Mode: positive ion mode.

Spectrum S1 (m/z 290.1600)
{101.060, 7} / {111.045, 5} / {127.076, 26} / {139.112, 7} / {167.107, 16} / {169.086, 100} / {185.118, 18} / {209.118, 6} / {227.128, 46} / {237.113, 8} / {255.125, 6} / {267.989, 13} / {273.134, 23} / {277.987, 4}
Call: Ion formula C13H24NO6+; adduct and structure open. tR 1.0 min.
Assigned peaks: 101.060 C5H9O2+; 111.045 C6H7O2+; 127.076 C7H11O2+; 139.112 C9H15O+; 167.107 C10H15O2+; 169.086 C9H13O3+; 185.118 C10H17O3+; 209.118 C12H17O3+ (CH7NO3 lost); 227.128 C12H19O4+ (CH5NO2 lost); 237.113 C13H17O4+ (2 H2O + NH3 lost); 273.134 C13H21O6+ (NH3 lost)

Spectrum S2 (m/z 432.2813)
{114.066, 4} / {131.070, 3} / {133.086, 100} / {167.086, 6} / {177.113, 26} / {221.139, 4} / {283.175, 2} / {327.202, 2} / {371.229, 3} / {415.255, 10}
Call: Nonaethylene glycol, OCCOCCOCCOCCOCCOCCOCCOCCOCCO; C18H38O10, [M+NH4]+. No standard was run. Likely class: Organooxygen compounds. tR 2.4 min.
Ranked candidates for C18H38O10 [M+NH4]+: Nonaethylene glycol, OCCOCCOCCOCCOCCOCCOCCOCCOCCO 92%; something else 8%
Assigned peaks: 133.086 C6H13O3+; 167.086 C13H11+; 177.113 C8H17O4+; 415.255 C18H39O10+ (NH3 lost)

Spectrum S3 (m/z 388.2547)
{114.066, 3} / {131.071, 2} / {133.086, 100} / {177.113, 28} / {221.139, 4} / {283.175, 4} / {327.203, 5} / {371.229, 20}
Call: Octaethylene glycol, OCCOCCOCCOCCOCCOCCOCCOCCO; C16H34O9, [M+NH4]+. No standard was run. Likely class: Organooxygen compounds. tR 2.4 min.
Ranked candidates for C16H34O9 [M+NH4]+: Octaethylene glycol, OCCOCCOCCOCCOCCOCCOCCOCCO 92%; something else 8%
Assigned peaks: 133.086 C6H13O3+; 177.113 C8H17O4+; 327.203 C14H31O8+ (C2H7NO lost); 371.229 C16H35O9+ (NH3 lost)

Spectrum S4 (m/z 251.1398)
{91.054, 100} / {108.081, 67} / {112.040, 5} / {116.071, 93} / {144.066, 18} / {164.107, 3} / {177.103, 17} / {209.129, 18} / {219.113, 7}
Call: Lacosamide, C13H18N2O3, [M+H]+, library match (level 2). SMILES N(Cc1ccccc1)C(=O)C(COC)NC(C)=O. Compound class: Carboxylic acids and derivatives. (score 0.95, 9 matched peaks). tR 2.6 min.
Assigned peaks: 91.054 C7H7+ benzyl/tropylium; 108.081 C7H10N+; 112.040 C5H6NO2+; 116.071 C5H10NO2+; 144.066 C6H10NO3+; 164.107 C10H14NO+ (C3H5NO2 lost); 177.103 C10H13N2O+ (C3H6O2 lost); 209.129 C11H17N2O2+ (C2H2O lost); 219.113 C12H15N2O2+ (CH4O lost)

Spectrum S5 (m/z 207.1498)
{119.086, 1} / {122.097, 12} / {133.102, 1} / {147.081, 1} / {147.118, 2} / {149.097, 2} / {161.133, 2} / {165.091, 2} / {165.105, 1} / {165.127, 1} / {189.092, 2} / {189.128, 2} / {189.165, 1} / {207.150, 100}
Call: Likely formula C12H18N2O ([M+H]+, ion C12H19N2O+). tR 3.1 min.
Ranked candidates for C12H18N2O [M+H]+: Norlidocaine, CCNCC(=O)Nc1c(C)cccc1C 10%; 2-amino-2',6'-butyroxylidide, CCC(N)C(=O)Nc1c(C)cccc1C 5%; something else 85%
Assigned peaks: 119.086 C9H11+ (C3H8N2O lost); 122.097 C8H12N+ (C4H7NO lost); 133.102 C10H13+ (C2H6N2O lost); 147.081 C10H11O+ (C2H8N2 lost); 147.118 C11H15+ (CH4N2O lost); 149.097 C10H13O+ (C2H6N2 lost); 165.127 C11H17O+ (CH2N2 lost); 207.150 C12H19N2O+ precursor

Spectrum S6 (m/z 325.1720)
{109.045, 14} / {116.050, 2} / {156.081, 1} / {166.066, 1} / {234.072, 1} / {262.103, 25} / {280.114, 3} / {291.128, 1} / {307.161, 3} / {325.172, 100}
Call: Neutral formula C20H21FN2O ([M+H]+); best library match Citalopram, SMILES CN(C)CCCC1(c2ccc(F)cc2)OCc2cc(C#N)ccc21. (Benzene and substituted derivatives). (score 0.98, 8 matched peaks). tR 3.2 min.
Assigned peaks: 109.045 C7H6F+ fluorobenzyl; 116.050 C8H6N+; 262.103 C18H13FN+ (C2H9NO lost); 280.114 C18H15FNO+ (C2H7N lost); 307.161 C20H20FN2+ (H2O lost); 325.172 C20H22FN2O+ precursor

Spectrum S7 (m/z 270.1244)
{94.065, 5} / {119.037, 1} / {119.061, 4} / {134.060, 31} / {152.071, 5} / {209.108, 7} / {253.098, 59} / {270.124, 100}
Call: Likely formula C15H15N3O2 ([M+H]+, ion C15H16N3O2+). Likely class: Benzene and substituted derivatives. tR 3.2 min.
Assigned peaks: 94.065 C6H8N+; 119.061 C7H7N2+; 134.060 C8H8NO+; 152.071 C8H10NO2+; 209.108 C14H13N2+ (CH3NO2 lost); 253.098 C15H13N2O2+ (NH3 lost); 270.124 C15H16N3O2+ precursor

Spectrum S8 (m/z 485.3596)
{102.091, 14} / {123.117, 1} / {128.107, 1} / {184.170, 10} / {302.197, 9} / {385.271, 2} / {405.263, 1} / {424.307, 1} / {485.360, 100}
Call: Likely formula C26H48N2O6 ([M+H]+, ion C26H49N2O6+). Likely class: Piperidines. tR 3.3 min.
Ranked candidates for C26H48N2O6 [M+H]+: CC1(C)CC(OC(=O)CCC(=O)OC2CC(C)(C)N(CCO)C(C)(C)C2)CC(C)(C)N1CCO 49%; CCON1C(C)(C)CC(OC(=O)CCC(=O)OC2CC(C)(C)N(OCC)C(C)(C)C2)CC1(C)C 5%; something else 46%
Assigned peaks: 102.091 C5H12NO+; 123.117 C9H15+; 128.107 C7H14NO+; 184.170 C11H22NO+; 302.197 C15H28NO5+; 385.271 C20H37N2O5+; 424.307 C24H42NO5+ (C2H7NO lost); 485.360 C26H49N2O6+ precursor

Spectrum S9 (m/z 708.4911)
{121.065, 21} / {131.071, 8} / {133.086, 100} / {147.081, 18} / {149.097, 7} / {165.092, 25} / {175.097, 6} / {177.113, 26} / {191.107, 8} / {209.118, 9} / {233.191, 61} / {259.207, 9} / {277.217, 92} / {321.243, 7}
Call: Likely formula C36H66O12 ([M+NH4]+, ion C36H70NO12+). tR 5.6 min.
Ranked candidates for C36H66O12 [M+NH4]+: Octoxynol-11, CC(C)(C)CC(C)(C)c1ccc(OCCOCCOCCOCCOCCOCCOCCOCCOCCOCCOCCO)cc1 44%; CCCCCCCCc1ccc(OCCOCCOCCOCCOCCOCCOCCOCCOCCOCCOCCO)cc1 20%; something else 36%
Assigned peaks: 121.065 C8H9O+; 131.071 C6H11O3+; 133.086 C6H13O3+; 147.081 C10H11O+; 149.097 C10H13O+; 165.092 C10H13O2+; 175.097 C8H15O4+; 177.113 C8H17O4+; 191.107 C12H15O2+; 209.118 C12H17O3+; 233.191 C16H25O+; 259.207 C18H27O+; 277.217 C18H29O2+; 321.243 C20H33O3+

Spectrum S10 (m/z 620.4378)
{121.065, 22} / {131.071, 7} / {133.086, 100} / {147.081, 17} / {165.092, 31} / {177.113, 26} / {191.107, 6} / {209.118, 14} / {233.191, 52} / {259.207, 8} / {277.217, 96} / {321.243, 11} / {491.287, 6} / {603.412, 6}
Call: Likely formula C32H58O10 ([M+NH4]+, ion C32H62NO10+). Likely class: Benzene and substituted derivatives. tR 5.7 min.
Ranked candidates for C32H58O10 [M+NH4]+: Igepal CA, CC(C)(C)CC(C)(C)c1ccc(OCCOCCOCCOCCOCCOCCOCCOCCOCCO)cc1 44%; CCCCCCCCc1ccc(OCCOCCOCCOCCOCCOCCOCCOCCOCCO)cc1 14%; something else 42%
Assigned peaks: 121.065 C8H9O+; 131.071 C6H11O3+; 133.086 C6H13O3+; 147.081 C10H11O+; 165.092 C10H13O2+; 177.113 C8H17O4+; 191.107 C12H15O2+; 209.118 C12H17O3+; 233.191 C16H25O+; 259.207 C18H27O+; 277.217 C18H29O2+; 321.243 C20H33O3+; 491.287 C24H43O10+; 603.412 C32H59O10+ (NH3 lost)

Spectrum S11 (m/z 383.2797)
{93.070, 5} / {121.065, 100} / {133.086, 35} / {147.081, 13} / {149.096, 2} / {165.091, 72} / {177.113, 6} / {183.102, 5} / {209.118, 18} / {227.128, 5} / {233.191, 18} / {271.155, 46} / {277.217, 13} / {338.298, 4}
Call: Ion formula C22H39O5+; adduct and structure open. Likely class: Benzene and substituted derivatives. tR 6.2 min.
Assigned peaks: 93.070 C7H9+; 121.065 C8H9O+; 147.081 C10H11O+; 165.091 C10H13O2+; 183.102 C10H15O3+; 209.118 C12H17O3+; 227.128 C12H19O4+; 233.191 C16H25O+; 271.155 C14H23O5+; 277.217 C18H29O2+

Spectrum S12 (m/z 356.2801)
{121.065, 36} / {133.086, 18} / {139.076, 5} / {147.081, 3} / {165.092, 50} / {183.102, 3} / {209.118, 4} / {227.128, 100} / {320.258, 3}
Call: Ion formula C20H38NO4+; adduct and structure open. Likely class: Benzene and substituted derivatives. tR 6.3 min.
Assigned peaks: 121.065 C8H9O+; 139.076 C8H11O2+; 165.092 C10H13O2+; 227.128 C12H19O4+

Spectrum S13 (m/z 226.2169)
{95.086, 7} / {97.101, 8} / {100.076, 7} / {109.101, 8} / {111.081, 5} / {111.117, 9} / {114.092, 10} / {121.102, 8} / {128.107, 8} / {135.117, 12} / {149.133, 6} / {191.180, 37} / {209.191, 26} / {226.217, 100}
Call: Ion formula C14H28NO+; adduct and structure open. Likely class: Fatty Acyls. tR 6.4 min.
Assigned peaks: 95.086 C7H11+; 97.101 C7H13+; 100.076 C5H10NO+; 109.101 C8H13+; 111.081 C7H11O+; 111.117 C8H15+; 114.092 C6H12NO+; 121.102 C9H13+; 128.107 C7H14NO+ (C7H14 lost); 149.133 C11H17+ (C3H11NO lost); 191.180 C14H23+ (H2O + NH3 lost); 209.191 C14H25O+ (NH3 lost); 226.217 C14H28NO+ precursor

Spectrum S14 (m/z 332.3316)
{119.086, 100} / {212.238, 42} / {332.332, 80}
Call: Ion formula C23H42N+; adduct and structure open. Likely class: Benzene and substituted derivatives. tR 6.6 min.
Assigned peaks: 119.086 C9H11+; 212.238 C14H30N+; 332.332 C23H42N+ precursor

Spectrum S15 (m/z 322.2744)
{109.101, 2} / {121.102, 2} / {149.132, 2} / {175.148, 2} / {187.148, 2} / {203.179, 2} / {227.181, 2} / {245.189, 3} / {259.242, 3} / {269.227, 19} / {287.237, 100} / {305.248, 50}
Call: Ion formula C20H36NO2+; adduct and structure open. tR 6.8 min.
Assigned peaks: 269.227 C20H29+ (2 H2O + NH3 lost); 287.237 C20H31O+ (H2O + NH3 lost); 305.248 C20H33O2+ (NH3 lost)

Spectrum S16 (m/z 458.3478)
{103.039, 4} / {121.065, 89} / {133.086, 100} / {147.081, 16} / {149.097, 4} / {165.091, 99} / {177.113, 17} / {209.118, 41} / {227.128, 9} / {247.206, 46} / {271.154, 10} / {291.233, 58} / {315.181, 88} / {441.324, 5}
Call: Likely formula C25H44O6 ([M+NH4]+, ion C25H48NO6+). Likely class: Benzene and substituted derivatives. tR 6.8 min.
Ranked candidates for C25H44O6 [M+NH4]+: CCCCCCC(C)(C)c1ccc(OCCOCCOCCOCCOCCO)cc1 43%; CCCCCCCCCc1ccc(OCCOCCOCCOCCOCCO)cc1 11%; CCCCCC(C)(CC)c1ccc(OCCOCCOCCOCCOCCO)cc1 4%; CCC(C)CCC(CC)c1ccc(OCCOCCOCCOCCOCCO)cc1 4%; something else 38%
Assigned peaks: 103.039 C4H7O3+; 121.065 C8H9O+; 147.081 C10H11O+; 149.097 C10H13O+; 165.091 C10H13O2+; 209.118 C12H17O3+; 227.128 C12H19O4+; 247.206 C17H27O+; 271.154 C14H23O5+; 315.181 C16H27O6+

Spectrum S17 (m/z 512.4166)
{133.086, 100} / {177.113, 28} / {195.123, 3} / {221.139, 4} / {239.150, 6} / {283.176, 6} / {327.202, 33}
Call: Likely formula C26H54O8 ([M+NH4]+, ion C26H58NO8+). Likely class: Organooxygen compounds. tR 7.0 min.
Ranked candidates for C26H54O8 [M+NH4]+: Dodecylheptaglycol, CCCCCCCCCCCCOCCOCCOCCOCCOCCOCCOCCO 38%; CCCCCCCCCCC(C)OCCOCCOCCOCCOCCOCCOCCO (in silico) 4%; CCCCCCCC(CCCC)OCCOCCOCCOCCOCCOCCOCCO 4%; something else 54%
Assigned peaks: 133.086 C6H13O3+; 177.113 C8H17O4+; 239.150 C10H23O6+; 283.176 C12H27O7+; 327.202 C14H31O8+

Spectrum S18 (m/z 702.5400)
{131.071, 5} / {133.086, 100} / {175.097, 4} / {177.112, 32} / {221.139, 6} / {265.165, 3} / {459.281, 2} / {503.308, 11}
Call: Likely formula C35H72O12 ([M+NH4]+, ion C35H76NO12+). Likely class: Organooxygen compounds. tR 7.2 min.
Ranked candidates for C35H72O12 [M+NH4]+: CCCCCCCCCCCCCOCCOCCOCCOCCOCCOCCOCCOCCOCCOCCOCCO 26%; CC(C)CCCCCCCCCCOCCOCCOCCOCCOCCOCCOCCOCCOCCOCCOCCO 11%; something else 63%
Assigned peaks: 131.071 C6H11O3+; 133.086 C6H13O3+; 177.112 C8H17O4+; 221.139 C10H21O5+; 503.308 C22H47O12+

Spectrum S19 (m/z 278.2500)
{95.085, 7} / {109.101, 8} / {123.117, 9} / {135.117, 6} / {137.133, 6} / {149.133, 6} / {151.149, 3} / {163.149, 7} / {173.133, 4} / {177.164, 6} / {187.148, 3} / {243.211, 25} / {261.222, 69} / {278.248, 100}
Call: Ion formula C18H32NO+; adduct and structure open. tR 7.3 min.
Assigned peaks: 95.085 C7H11+; 109.101 C8H13+; 123.117 C9H15+; 135.117 C10H15+; 137.133 C10H17+; 149.133 C11H17+; 151.149 C11H19+; 163.149 C12H19+; 177.164 C13H21+; 243.211 C18H27+ (H2O + NH3 lost); 261.222 C18H29O+ (NH3 lost); 278.248 C18H32NO+ precursor

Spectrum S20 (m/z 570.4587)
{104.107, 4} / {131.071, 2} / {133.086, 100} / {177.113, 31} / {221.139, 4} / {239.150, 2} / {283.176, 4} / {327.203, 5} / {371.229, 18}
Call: Likely formula C29H60O9 ([M+NH4]+, ion C29H64NO9+). Likely class: Organooxygen compounds. tR 7.5 min.
Ranked candidates for C29H60O9 [M+NH4]+: CCCCCCCCCCCC(C)OCCOCCOCCOCCOCCOCCOCCOCCO 27%; CCCCCCCCCCCCCOCCOCCOCCOCCOCCOCCOCCOCCO 18%; something else 55%
Assigned peaks: 133.086 C6H13O3+; 177.113 C8H17O4+; 327.203 C14H31O8+; 371.229 C16H35O9+

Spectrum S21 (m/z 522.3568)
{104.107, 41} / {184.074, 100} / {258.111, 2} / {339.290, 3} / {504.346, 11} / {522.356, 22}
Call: lysophosphatidylcholine; LPC 18:1; C26H52NO7P; [M+H]+. tR 7.6 min.
Assigned peaks: 104.107 C5H14NO+; 184.074 C5H15NO4P+; 504.346 C26H51NO6P+ (H2O lost); 522.356 C26H53NO7P+ precursor

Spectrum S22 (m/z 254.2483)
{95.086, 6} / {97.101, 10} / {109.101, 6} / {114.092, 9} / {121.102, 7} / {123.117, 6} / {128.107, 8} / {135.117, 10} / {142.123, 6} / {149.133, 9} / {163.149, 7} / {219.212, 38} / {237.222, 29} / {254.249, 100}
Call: Likely formula C16H31NO ([M+H]+, ion C16H32NO+). Likely class: Fatty Acyls. tR 7.7 min.
Assigned peaks: 95.086 C7H11+; 97.101 C7H13+; 109.101 C8H13+; 114.092 C6H12NO+; 121.102 C9H13+; 123.117 C9H15+; 128.107 C7H14NO+; 135.117 C10H15+; 142.123 C8H16NO+; 219.212 C16H27+ (H2O + NH3 lost); 237.222 C16H29O+ (NH3 lost); 254.249 C16H32NO+ precursor

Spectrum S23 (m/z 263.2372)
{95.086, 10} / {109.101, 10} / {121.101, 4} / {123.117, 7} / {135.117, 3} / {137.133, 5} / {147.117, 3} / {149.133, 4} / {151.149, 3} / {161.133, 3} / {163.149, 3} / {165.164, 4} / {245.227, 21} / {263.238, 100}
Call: Ion formula C18H31O+; adduct and structure open. Likely class: Fatty Acyls. tR 8.2 min.
Assigned peaks: 95.086 C7H11+; 109.101 C8H13+; 121.101 C9H13+; 123.117 C9H15+; 135.117 C10H15+; 137.133 C10H17+; 147.117 C11H15+; 149.133 C11H17+; 151.149 C11H19+; 161.133 C12H17+; 163.149 C12H19+; 165.164 C12H21+ (C6H10O lost); 245.227 C18H29+ (H2O lost); 263.238 C18H31O+ precursor

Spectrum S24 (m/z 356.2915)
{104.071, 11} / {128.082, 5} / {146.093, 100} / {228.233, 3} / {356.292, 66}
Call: Likely formula C19H37N3O3 ([M+H]+, ion C19H38N3O3+). tR 8.2 min.
Ranked candidates for C19H37N3O3 [M+H]+: CCCCCCCCCCCCCC(=O)NC(=N)N(C)CC(=O)OC (in silico) 15%; something else 85%
Assigned peaks: 104.071 C4H10NO2+; 128.082 C5H10N3O+; 146.093 C5H12N3O2+; 356.292 C19H38N3O3+ precursor

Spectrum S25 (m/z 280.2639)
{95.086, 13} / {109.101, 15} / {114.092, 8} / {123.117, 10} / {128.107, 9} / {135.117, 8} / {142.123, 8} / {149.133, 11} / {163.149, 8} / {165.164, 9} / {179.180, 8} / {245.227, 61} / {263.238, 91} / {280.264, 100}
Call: Ion formula C18H34NO+; adduct and structure open. tR 8.3 min.
Assigned peaks: 95.086 C7H11+; 109.101 C8H13+; 114.092 C6H12NO+; 123.117 C9H15+; 128.107 C7H14NO+; 135.117 C10H15+; 142.123 C8H16NO+; 149.133 C11H17+; 163.149 C12H19+; 165.164 C12H21+; 179.180 C13H23+; 245.227 C18H29+ (H2O + NH3 lost); 263.238 C18H31O+ (NH3 lost); 280.264 C18H34NO+ precursor

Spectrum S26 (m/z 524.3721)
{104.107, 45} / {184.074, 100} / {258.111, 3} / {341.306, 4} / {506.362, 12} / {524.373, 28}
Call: Lipid: LPC 18:0 (C26H54NO7P, [M+H]+). tR 9.0 min.
Assigned peaks: 104.107 C5H14NO+; 184.074 C5H15NO4P+; 506.362 C26H53NO6P+ (H2O lost); 524.373 C26H55NO7P+ precursor

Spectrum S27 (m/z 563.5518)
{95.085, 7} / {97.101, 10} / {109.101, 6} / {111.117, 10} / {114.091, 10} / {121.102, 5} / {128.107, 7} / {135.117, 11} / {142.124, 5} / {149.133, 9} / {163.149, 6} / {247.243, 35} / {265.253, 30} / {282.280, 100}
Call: Ion formula C36H71N2O2+; adduct and structure open. Likely class: Fatty Acyls. tR 9.4 min.
Assigned peaks: 95.085 C7H11+; 97.101 C7H13+; 109.101 C8H13+; 111.117 C8H15+; 114.091 C6H12NO+; 121.102 C9H13+; 128.107 C7H14NO+; 135.117 C10H15+; 142.124 C8H16NO+; 149.133 C11H17+; 163.149 C12H19+; 247.243 C18H31+; 265.253 C18H33O+; 282.280 C18H36NO+

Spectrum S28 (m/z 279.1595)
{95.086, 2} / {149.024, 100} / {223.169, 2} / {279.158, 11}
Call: Likely formula C16H22O4 ([M+H]+, ion C16H23O4+). Likely class: Benzene and substituted derivatives. tR 9.6 min.
Ranked candidates for C16H22O4 [M+H]+: Dibutyl phthalate, CCCCOC(=O)c1ccccc1C(=O)OCCCC 30%; Diisobutyl phthalate, CC(C)COC(=O)c1ccccc1C(=O)OCC(C)C 6%; Octyl hydrogen phthalate, CCCCCCCCOC(=O)c1ccccc1C(=O)O 5%; something else 59%
Assigned peaks: 149.024 C8H5O3+; 279.158 C16H23O4+ precursor

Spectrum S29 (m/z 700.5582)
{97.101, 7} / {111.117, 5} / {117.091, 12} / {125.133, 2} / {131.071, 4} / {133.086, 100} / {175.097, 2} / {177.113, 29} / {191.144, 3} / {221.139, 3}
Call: Likely formula C36H74O11 ([M+NH4]+, ion C36H78NO11+). Likely class: Organooxygen compounds. tR 9.9 min.
Ranked candidates for C36H74O11 [M+NH4]+: CCCCCCCCCCCCCCCCOCCOCCOCCOCCOCCOCCOCCOCCOCCOCCO 50%; something else 50%
Assigned peaks: 97.101 C7H13+; 111.117 C8H15+; 117.091 C6H13O2+; 131.071 C6H11O3+; 133.086 C6H13O3+; 177.113 C8H17O4+

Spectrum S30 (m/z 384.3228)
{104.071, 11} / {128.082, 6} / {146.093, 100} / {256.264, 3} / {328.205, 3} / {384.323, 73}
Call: Likely formula C21H41N3O3 ([M+H]+, ion C21H42N3O3+). Likely class: Carboxylic acids and derivatives. tR 10.0 min.
Ranked candidates for C21H41N3O3 [M+H]+: CCCCCCCCCCCCCCCC(=O)NC(=N)N(C)CC(=O)OC (in silico) 15%; something else 85%
Assigned peaks: 104.071 C4H10NO2+; 128.082 C5H10N3O+; 146.093 C5H12N3O2+; 384.323 C21H42N3O3+ precursor

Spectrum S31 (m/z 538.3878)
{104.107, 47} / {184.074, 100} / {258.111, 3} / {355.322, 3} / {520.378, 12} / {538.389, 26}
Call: LPC 19:0, C27H56NO7P, [M+H]+; lysophosphatidylcholine by its class-specific fragments. tR 10.0 min.
Assigned peaks: 104.107 C5H14NO+; 184.074 C5H15NO4P+; 520.378 C27H55NO6P+ (H2O lost); 538.389 C27H57NO7P+ precursor

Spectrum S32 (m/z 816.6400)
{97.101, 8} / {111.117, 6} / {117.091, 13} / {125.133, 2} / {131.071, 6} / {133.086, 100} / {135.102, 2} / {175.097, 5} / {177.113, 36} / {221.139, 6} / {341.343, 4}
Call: Likely formula C42H86O13 ([M+NH4]+, ion C42H90NO13+). Likely class: Organooxygen compounds. tR 11.5 min.
Ranked candidates for C42H86O13 [M+NH4]+: CCCCCCCCCCCCCCCCCCOCCOCCOCCOCCOCCOCCOCCOCCOCCOCCOCCOCCO 49%; something else 51%
Assigned peaks: 97.101 C7H13+; 111.117 C8H15+; 117.091 C6H13O2+; 131.071 C6H11O3+; 133.086 C6H13O3+; 175.097 C8H15O4+; 177.113 C8H17O4+; 221.139 C10H21O5+

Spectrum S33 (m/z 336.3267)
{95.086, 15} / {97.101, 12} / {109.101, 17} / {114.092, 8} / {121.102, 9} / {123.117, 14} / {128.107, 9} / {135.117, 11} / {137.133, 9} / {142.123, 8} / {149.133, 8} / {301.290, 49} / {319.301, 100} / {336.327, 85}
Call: Ion formula C22H42NO+; adduct and structure open. tR 11.9 min.
Assigned peaks: 95.086 C7H11+; 97.101 C7H13+; 109.101 C8H13+; 114.092 C6H12NO+; 121.102 C9H13+; 123.117 C9H15+; 128.107 C7H14NO+; 135.117 C10H15+; 137.133 C10H17+; 142.123 C8H16NO+; 149.133 C11H17+; 301.290 C22H37+ (H2O + NH3 lost); 319.301 C22H39O+ (NH3 lost); 336.327 C22H42NO+ precursor

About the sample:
Instrument: LTQ Velos ETD
Run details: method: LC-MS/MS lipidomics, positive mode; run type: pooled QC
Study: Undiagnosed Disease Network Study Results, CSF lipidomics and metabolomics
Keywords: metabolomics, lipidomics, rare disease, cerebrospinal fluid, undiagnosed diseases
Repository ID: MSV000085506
